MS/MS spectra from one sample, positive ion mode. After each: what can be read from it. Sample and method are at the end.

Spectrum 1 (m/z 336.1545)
86.061(38) C4H8NO+; 120.081(33) C8H10N+; 189.087(100) C7H13N2O4+ (C9H9NO lost); 199.021(4)
-> Ion C16H22N3O5+, likely [M+H]+ of C16H21N3O5; structure open. Likely class: Carboxylic acids and derivatives. Retention time: 432 s.
Candidates for C16H21N3O5 [M+H]+, with the chance of each: 0.22 NC(Cc1ccccc1)C(=O)N1CC(O)CC1C(=O)NCC(=O)O (in silico) | 0.78 not listed

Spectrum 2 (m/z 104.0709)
58.066(100) C3H8N+ (CH2O2 lost); 60.045(31) C2H6NO+ (C2H4O lost); 60.082(17) C3H10N+ (CO2 lost); 60.958(23); 61.040(45); 64.017(33); 90.020(5); 95.050(10); 104.071(15) C4H10NO2+ (precursor)
-> Ion C4H10NO2+, likely [M+H]+ of C4H9NO2; structure open. Retention time: 644 s.
Candidates for C4H9NO2 [M+H]+, with the chance of each: 0.13 2-aminobutyric acid, CCC(N)C(=O)O | 0.05 Dimethylglycine, CN(C)CC(=O)O | 0.04 N-Methyl-alanine, CNC(C)C(=O)O | 0.04 N-Ethylglycine, CCNCC(=O)O | 0.74 not listed

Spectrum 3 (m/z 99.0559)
56.966(6); 57.046(91) C2H5N2+ (C2H2O lost); 99.056(100) C4H7N2O+ (precursor)
-> Ion C4H7N2O+, likely [M+H]+ of C4H6N2O; structure open. Retention time: 587 s.
Candidates for C4H6N2O [M+H]+, with the chance of each: 0.12 3,5-dimethyl-1,2,4-oxadiazole, Cc1noc(C)n1 | 0.88 not listed

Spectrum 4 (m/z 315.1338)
125.936(14); 195.076(41) C9H11N2O3+ (C8H8O lost); 210.091(12) C14H12NO+ (C3H7NO3 lost); 227.118(93) C14H15N2O+ (C3H4O3 lost); 255.113(100) C15H15N2O2+ (C2H4O2 lost); 269.129(64) C16H17N2O2+ (CH2O2 lost); 270.112(12) C16H16NO3+ (CH3NO lost); 272.117(21) C15H16N2O3+•; 275.033(65); 287.139(21) C16H19N2O3+ (CO lost)
-> Ion C17H19N2O4+, likely [M+H]+ of C17H18N2O4; structure open. Retention time: 636 s.
Candidates for C17H18N2O4 [M+H]+, with the chance of each: 0.18 C=CC1=C(C)C(=O)NC1=Cc1[nH]c(C=O)c(CCC(=O)O)c1C | 0.09 C=CC1=C(C)C(=Cc2[nH]c(C=O)c(CCC(=O)O)c2C)NC1=O | 0.73 not listed

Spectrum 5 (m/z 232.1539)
60.082(10) C3H10N+ (C8H12O4 lost); 72.081(11); 85.029(100) C4H5O2+ (C7H17NO2 lost); 173.081(14) C8H13O4+ (C3H9N lost); 232.154(19) C11H22NO4+ (precursor)
-> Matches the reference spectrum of CAR 4:0: C11H22NO4, ion [M]+. Compound class: acylcarnitine. Retention time: 443 s.

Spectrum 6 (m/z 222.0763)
148.076(52) C9H10NO+ (C2H2O3 lost); 176.071(100) C10H10NO2+ (CH2O2 lost); 176.981(31); 194.991(12); 199.997(37)
-> Ion C11H12NO4+, likely [M+H]+ of C11H11NO4; structure open. Retention time: 453 s.

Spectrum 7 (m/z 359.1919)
86.061(44) C4H8NO+; 86.097(15) C5H12N+; 143.118(29) C7H15N2O+; 189.087(100) C7H13N2O4+ (C8H14N2O2 lost)
-> Ion C15H27N4O6+, likely [M+H]+ of C15H26N4O6; structure open. Likely class: Carboxylic acids and derivatives. Retention time: 419 s.
Candidates for C15H26N4O6 [M+H]+, with the chance of each: 0.10 CC(C)CC(NC(=O)CN)C(=O)N1CC(O)CC1C(=O)NCC(=O)O (in silico) | 0.04 CCC(C)C(NC(=O)CN)C(=O)N1CC(O)CC1C(=O)NCC(=O)O (in silico) | 0.86 not listed

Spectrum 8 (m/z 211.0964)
88.953(28); 106.964(6); 151.076(90) C9H11O2+ (C2H4O2 lost); 151.112(21); 165.091(100) C10H13O2+ (CH2O2 lost); 166.095(6); 168.077(29); 193.086(58) C11H13O3+ (H2O lost)
-> Ion C11H15O4+, likely [M+H]+ of C11H14O4; structure open. Likely class: Phenylpropanoic acids. Retention time: 646 s.
Candidates for C11H14O4 [M+H]+, with the chance of each: 0.38 3-(3,5-dimethoxyphenyl)propanoic acid, COc1cc(CCC(=O)O)cc(OC)c1 | 0.62 not listed

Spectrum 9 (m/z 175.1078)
73.040(11) C2H5N2O+ (C5H10O2 lost); 84.960(17); 87.100(20); 118.087(15) C5H12NO2+ (C2H3NO lost); 125.003(34); 129.103(100) C6H13N2O+ (CH2O2 lost); 130.066(10); 151.938(12); 158.060(18); 175.109(14) C7H15N2O3+ (precursor)
-> Ion C7H15N2O3+, likely [M+H]+ of C7H14N2O3; structure open. Likely class: Carboxylic acids and derivatives. Retention time: 410 s.

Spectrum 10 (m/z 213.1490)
83.086(14) C6H11+ (C6H10O3 lost); 109.102(26) C8H13+ (C4H8O3 lost); 111.081(17) C7H11O+ (C5H10O2 lost); 121.102(49) C9H13+ (C3H8O3 lost); 135.117(14) C10H15+ (C2H6O3 lost); 137.096(100) C9H13O+ (C3H8O2 lost); 149.133(44) C11H17+ (CH2O2 + H2O lost); 149.941(32); 177.128(29) C12H17O+ (2 H2O lost); 195.138(42) C12H19O2+ (H2O lost)
-> Composition C12H21O3+; not identified further. Retention time: 635 s.

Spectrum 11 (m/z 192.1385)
58.066(25) C3H8N+ (C9H10O lost); 105.070(11) C8H9+ (C4H9NO lost); 128.020(16); 128.107(6) C7H14NO+ (C5H4 lost); 133.065(78) C9H9O+ (C3H9N lost); 146.030(8); 155.973(5); 174.092(8); 192.139(100) C12H18NO+ (precursor)
-> Composition C12H18NO+; not identified further. Retention time: 436 s.
Candidates for C12H18NO [M]+, with the chance of each: 0.30 (4-acetylphenyl)methyl-trimethylazanium, CC(=O)c1ccc(C[N+](C)(C)C)cc1 | 0.70 not listed

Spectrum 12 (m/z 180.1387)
56.966(39); 97.992(9); 111.969(14); 116.002(9); 129.979(12); 139.982(5); 140.069(11); 162.128(100) C11H16N+ (H2O lost); 163.132(9); 180.139(17) C11H18NO+ (precursor)
-> Composition C11H18NO+; not identified further. Retention time: 424 s.

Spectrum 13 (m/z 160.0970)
56.966(21); 69.071(58) C5H9+ (C2H5NO3 lost); 81.016(7); 86.097(29) C5H12N+ (C2H2O3 lost); 97.992(7); 113.964(17); 114.092(100) C6H12NO+ (CH2O2 lost); 115.095(6); 131.974(17); 138.050(6)
-> Ion C7H14NO3+, likely [M+H]+ of C7H13NO3; structure open. Likely class: Carboxylic acids and derivatives. Retention time: 472 s.
Candidates for C7H13NO3 [M+H]+, with the chance of each: 0.32 2-formamido-3-methylpentanoic acid, CCC(C)C(NC=O)C(=O)O | 0.12 2-formamido-4-methylpentanoic acid, CC(C)CC(NC=O)C(=O)O | 0.56 not listed

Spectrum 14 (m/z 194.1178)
58.066(18) C3H8N+ (C8H8O2 lost); 120.045(8) C7H6NO+ (C4H10O lost); 121.089(2); 125.964(2); 135.045(36) C8H7O2+ (C3H9N lost); 142.978(2); 148.113(14) C10H14N+ (CH2O2 lost); 170.974(6); 176.107(6) C11H14NO+ (H2O lost); 194.118(100) C11H16NO2+ (precursor)
-> Ion C11H16NO2+, likely [M+H]+ of C11H15NO2; structure open. Retention time: 407 s.

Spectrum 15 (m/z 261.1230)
58.066(12) C3H8N+; 84.081(11) C5H10N+ (C9H7NO3 lost); 116.071(70) C5H10NO2+ (C9H7NO lost); 128.071(10) C6H10NO2+ (C8H7NO lost); 130.065(13) C9H8N+ (C5H9NO3 lost); 158.060(56) C10H8NO+ (C4H9NO2 lost); 160.076(14) C10H10NO+ (C4H7NO2 lost); 175.087(63) C10H11N2O+ (C4H6O2 lost); 215.118(44) C13H15N2O+ (CH2O2 lost); 261.123(100) C14H17N2O3+ (precursor)
-> Ion C14H17N2O3+, likely [M+H]+ of C14H16N2O3; structure open. Likely class: Carboxylic acids and derivatives. Retention time: 462 s.
Candidates for C14H16N2O3 [M+H]+, with the chance of each: 0.13 CC1(C)NC(C(=O)O)CC12C(O)=Nc1ccccc12 (in silico) | 0.05 CCC1NC(C(=O)O)CC12C(=O)Nc1ccccc12 (in silico) | 0.82 not listed

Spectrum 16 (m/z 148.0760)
93.071(7) C7H9+ (C2HNO lost); 103.055(23) C8H7+ (CH3NO lost); 105.070(13) C8H9+ (HNCO lost); 120.081(100) C8H10N+ (CO lost); 121.085(7); 123.965(11); 124.015(26); 142.026(7)
-> Composition C9H10NO+; not identified further. Retention time: 520 s.
Candidates for C9H11NO2 [M+H-H2O]+, with the chance of each: 0.18 Phenylalanine, NC(Cc1ccccc1)C(=O)O | 0.82 not listed

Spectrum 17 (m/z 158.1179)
55.935(7); 69.071(7) C5H9+ (C3H7NO2 lost); 72.082(10) C4H10N+ (C4H6O2 lost); 95.086(18) C7H11+ (CH5NO2 lost); 100.076(31) C5H10NO+ (C3H6O lost); 112.076(6) C6H10NO+ (C2H6O lost); 112.113(100) C7H14N+ (CH2O2 lost); 128.951(6); 146.962(7); 158.118(10) C8H16NO2+ (precursor)
-> Composition C8H16NO2+; not identified further. Likely class: Carboxylic acids and derivatives. Retention time: 434 s.

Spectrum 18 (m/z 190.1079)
68.050(84) C4H6N+ (C4H10O4 lost); 69.034(100) C4H5O+ (C4H11NO3 lost); 71.050(37) C4H7O+ (C4H9NO3 lost); 74.061(56) C3H8NO+ (C5H8O3 lost); 86.061(31) C4H8NO+ (C4H8O3 lost); 105.964(48); 115.039(46) C5H7O3+ (C3H9NO lost); 116.967(31); 139.983(54); 167.977(92)
-> Composition C8H16NO4+; not identified further. Retention time: 422 s.

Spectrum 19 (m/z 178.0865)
132.081(100) C9H10N+ (CH2O2 lost); 133.085(8); 178.087(13) C10H12NO2+ (precursor)
-> Ion C10H12NO2+, likely [M+H]+ of C10H11NO2; structure open. Retention time: 542 s.
Candidates for C10H11NO2 [M+H]+, with the chance of each: 0.44 1,2,3,4-tetrahydroquinoline-2-carboxylic acid, O=C(O)C1CCc2ccccc2N1 | 0.04 1,2,3,4-tetrahydroquinolin-2-yl formate, O=COC1CCc2ccccc2N1 | 0.52 not listed

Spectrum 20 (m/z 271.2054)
59.050(43) C3H7O+; 131.086(21) C10H11+ (C9H16O lost); 155.086(8) C12H11+ (C7H16O lost); 157.102(10) C12H13+ (C7H14O lost); 171.117(37) C13H15+ (C6H12O lost); 183.118(10) C14H15+ (C5H12O lost); 197.133(36) C15H17+ (C4H10O lost); 238.172(6); 253.195(100) C19H25+ (H2O lost); 254.199(10)
-> Composition C19H27O+; not identified further. Likely class: Prenol lipids. Retention time: 567 s.

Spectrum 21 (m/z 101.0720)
56.966(22); 59.061(56) C2H7N2+ (C2H2O lost); 60.045(100) C2H6NO+ (C2H3N lost); 61.041(11); 79.019(7); 88.024(12)
-> Composition C4H9N2O+; not identified further. Retention time: 641 s.

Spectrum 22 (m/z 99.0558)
56.966(44); 57.045(100) C2H5N2+ (C2H2O lost); 81.021(5); 87.004(8); 99.056(76) C4H7N2O+ (precursor)
-> Ion C4H7N2O+, likely [M+H]+ of C4H6N2O; structure open. Retention time: 500 s.
Candidates for C4H6N2O [M+H]+, with the chance of each: 0.12 3,5-dimethyl-1,2,4-oxadiazole, Cc1noc(C)n1 | 0.88 not listed

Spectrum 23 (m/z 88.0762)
53.039(3) C4H5+ (H2O + NH3 lost); 56.966(13); 60.045(4) C2H6NO+ (C2H4 lost); 70.066(52) C4H8N+ (H2O lost); 71.014(4); 71.050(3) C4H7O+ (NH3 lost); 72.045(3) C3H6NO+ (CH4 lost); 72.081(3); 88.076(100) C4H10NO+ (precursor)
-> Ion C4H10NO+, likely [M+H]+ of C4H9NO; structure open. Retention time: 475 s.
Candidates for C4H9NO [M+H]+, with the chance of each: 0.43 N-ethylacetamide, CCNC(C)=O | 0.06 3-methylazetidin-2-ol, CC1CNC1O | 0.06 1-methylazetidin-2-ol, CN1CCC1O | 0.04 2-methylazetidin-2-ol, CC1(O)CCN1 | 0.41 not listed

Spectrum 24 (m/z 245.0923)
130.066(21) C9H8N+ (C4H5NO3 lost); 144.081(26) C10H10N+ (C3H3NO3 lost); 154.065(36) C11H8N+ (C2H5NO3 lost); 156.081(68) C11H10N+ (C2H3NO3 lost); 158.097(17) C11H12N+ (C2HNO3 lost); 171.092(25) C11H11N2+ (C2H2O3 lost); 173.108(21) C11H13N2+ (C2O3 lost); 188.071(16) C11H10NO2+ (C2H3NO lost); 199.087(100) C12H11N2O+ (CH2O2 lost); 200.071(48) C12H10NO2+ (CH3NO lost)
-> Ion C13H13N2O3+, likely [M+H]+ of C13H12N2O3; structure open. Retention time: 491 s.
Candidates for C13H12N2O3 [M+H]+, with the chance of each: 0.28 O=Cn1c2c(c3ccccc31)CC(C(=O)O)NC2 | 0.09 4-(1H-indol-3-yl)-5-oxopyrrolidine-2-carboxylic acid, O=C(O)C1CC(c2c[nH]c3ccccc23)C(=O)N1 | 0.05 O=C1Cc2[nH]c3ccccc3c2CC(C(=O)O)N1 | 0.58 not listed

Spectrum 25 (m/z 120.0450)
65.040(18) C5H5+ (C2HNO lost); 92.050(98) C6H6N+ (CO lost); 93.054(4); 120.045(100) C7H6NO+ (precursor)
-> C7H7NO2, seen as [M+H-H2O]+; assigned to 2-Aminobenzoic acid, Nc1ccccc1C(=O)O. Retention time: 518 s.
Candidates for C7H7NO2 [M+H-H2O]+, with the chance of each: 0.94 2-Aminobenzoic acid, Nc1ccccc1C(=O)O | 0.06 not listed

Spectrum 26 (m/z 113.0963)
60.958(6); 67.055(11) C5H7+ (C2H6O lost); 72.938(49); 90.948(21); 91.058(15); 95.086(100) C7H11+ (H2O lost); 98.008(10); 99.006(6); 108.959(6); 113.096(54) C7H13O+ (precursor)
-> Ion C7H13O+, likely [M+H]+ of C7H12O; structure open. Likely class: Organooxygen compounds. Retention time: 445 s.
Candidates for C7H12O [M+H]+, with the chance of each: 0.37 2-methylcyclohexanone, CC1CCCCC1=O | 0.08 4-Heptenal, CCC=CCCC=O | 0.55 not listed

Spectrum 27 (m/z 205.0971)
131.050(9) C9H7O+ (C2H6N2O lost); 132.081(100) C9H10N+ (C2H3NO2 lost); 133.085(5); 139.982(6); 141.978(19); 146.061(5) C9H8NO+ (C2H5NO lost); 159.092(26) C10H11N2+ (CH2O2 lost); 188.070(10) C11H10NO2+ (NH3 lost)
-> Ion C11H13N2O2+, likely [M+H]+ of C11H12N2O2; structure open. Likely class: Carboxylic acids and derivatives. Retention time: 503 s.
Candidates for C11H12N2O2 [M+H]+, with the chance of each: 0.17 N#CCNC(Cc1ccccc1)C(=O)O (in silico) | 0.83 not listed

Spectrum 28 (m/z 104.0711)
58.066(100) C3H8N+ (CH2O2 lost); 60.045(37) C2H6NO+ (C2H4O lost); 60.082(10) C3H10N+ (CO2 lost); 60.959(34); 61.041(47); 62.044(5); 64.017(31); 90.020(11); 95.050(9); 104.071(10) C4H10NO2+ (precursor)
-> Ion C4H10NO2+, likely [M+H]+ of C4H9NO2; structure open. Retention time: 602 s.
Candidates for C4H9NO2 [M+H]+, with the chance of each: 0.23 2-aminobutyric acid, CCC(N)C(=O)O | 0.05 Dimethylglycine, CN(C)CC(=O)O | 0.04 N-Methyl-alanine, CNC(C)C(=O)O | 0.04 N-Ethylglycine, CCNCC(=O)O | 0.64 not listed

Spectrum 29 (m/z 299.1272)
107.050(99) C7H7O+ (*Cc1cccc(O)c1); 108.053(5); 121.065(5) C8H9O+ (C10H10O3 lost); 133.065(100) C9H9O+ (C9H10O3 lost); 134.068(7); 145.065(13) C10H9O+ (C8H10O3 lost); 149.060(6) C9H9O2+ (C9H10O2 lost); 159.080(5) C11H11O+ (C7H8O3 lost); 245.096(9) C18H13O+ (3 H2O lost); 263.107(15) C18H15O2+ (2 H2O lost)
-> Putatively Enterolactone (C18H18O4, [M+H]+): O=C1OCC(Cc2cccc(O)c2)C1Cc1cccc(O)c1. Belongs to Lignans, neolignans and related compounds / Furanoid lignans. Retention time: 581 s.

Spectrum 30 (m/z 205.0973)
132.068(5); 133.076(11) C8H9N2+ (C3H4O2 lost); 145.076(100) C9H9N2+ (C2H4O2 lost); 146.061(7) C9H8NO+ (C2H5NO lost); 146.080(7); 187.087(40) C11H11N2O+ (H2O lost); 188.071(10) C11H10NO2+ (NH3 lost); 205.097(99) C11H13N2O2+ (precursor)
-> Ion C11H13N2O2+, likely [M+H]+ of C11H12N2O2; structure open. Retention time: 455 s.

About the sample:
Source: Equus caballus
Run details: method: dd-MS2 acquisition; health: equine metabolic syndrome (EMS treated group); material: blood plasma
Study: Metabolomics Workbench ST000244 - GNPS - Metabolomic Diagnosis in Horse
Tags: Metabolomics Workbench, ST000244, comparison
MassIVE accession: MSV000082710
